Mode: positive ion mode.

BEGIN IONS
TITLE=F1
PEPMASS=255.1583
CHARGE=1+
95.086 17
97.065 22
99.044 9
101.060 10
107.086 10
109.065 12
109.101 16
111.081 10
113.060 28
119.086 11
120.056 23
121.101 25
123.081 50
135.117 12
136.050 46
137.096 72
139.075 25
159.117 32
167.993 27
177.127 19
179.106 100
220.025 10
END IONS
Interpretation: Peaks explained: 179.106 C11H15O2+, 137.096 C9H13O+. The ion is C14H23O4+. It comes off at 13.4 min.

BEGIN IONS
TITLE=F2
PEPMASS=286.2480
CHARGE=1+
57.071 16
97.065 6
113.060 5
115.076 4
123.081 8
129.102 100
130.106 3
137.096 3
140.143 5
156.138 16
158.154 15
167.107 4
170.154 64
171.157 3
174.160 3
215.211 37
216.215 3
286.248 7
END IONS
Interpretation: Main product ions: 215.211 C12H27N2O+, 170.154 C10H20NO+, 129.102 C6H13N2O+. Level 3: related to the [M+H]+ ion of a known compound, CC=C(C)C(=O)NCCCNCCCCNC=O, with +C2H6 (+30.0470 Da). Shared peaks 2, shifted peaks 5. Ion C15H32N3O2+, neutral C15H31N3O2. Treat the relationship as a lead only. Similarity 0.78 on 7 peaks. It comes off at 13.4 min.

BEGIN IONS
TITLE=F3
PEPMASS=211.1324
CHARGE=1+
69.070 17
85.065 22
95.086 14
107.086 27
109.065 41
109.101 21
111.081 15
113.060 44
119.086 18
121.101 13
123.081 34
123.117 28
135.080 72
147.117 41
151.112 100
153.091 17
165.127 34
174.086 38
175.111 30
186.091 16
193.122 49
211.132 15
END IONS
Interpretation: Fragments: 151.112 C10H15O+, 135.080 C9H11O+. Likely formula C12H18O3 ([M+H]+, ion C12H19O3+). It comes off at 13.4 min.

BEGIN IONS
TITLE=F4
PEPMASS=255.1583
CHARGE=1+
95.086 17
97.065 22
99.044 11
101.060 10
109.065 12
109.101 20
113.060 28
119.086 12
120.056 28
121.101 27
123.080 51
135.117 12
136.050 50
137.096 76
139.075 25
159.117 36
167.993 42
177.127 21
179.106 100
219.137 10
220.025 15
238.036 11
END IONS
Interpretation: Peaks explained: 179.106 C11H15O2+, 137.096 C9H13O+, 123.080 C8H11O+. Likely formula C14H22O4 ([M+H]+, ion C14H23O4+). It comes off at 13.4 min.

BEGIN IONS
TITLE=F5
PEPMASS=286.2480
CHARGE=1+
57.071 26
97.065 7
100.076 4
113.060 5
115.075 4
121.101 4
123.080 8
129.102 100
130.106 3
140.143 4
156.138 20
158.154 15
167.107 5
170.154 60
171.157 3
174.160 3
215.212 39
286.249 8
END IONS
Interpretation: Fragments: 170.154 C10H20NO+, 129.102 C6H13N2O+. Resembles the [M+H]+ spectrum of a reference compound (CC=C(C)C(=O)NCCCNCCCCNC=O, m/z 256.2020); the precursor differs by +C2H6. (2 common, 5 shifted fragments) That gives C15H31N3O2 ([M+H]+). Treat the relationship as a lead only. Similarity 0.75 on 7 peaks. It comes off at 13.4 min.

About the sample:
Source given for the study: environmental samples
Method: carboxylic derivatization
Material: fracking fluid
Title: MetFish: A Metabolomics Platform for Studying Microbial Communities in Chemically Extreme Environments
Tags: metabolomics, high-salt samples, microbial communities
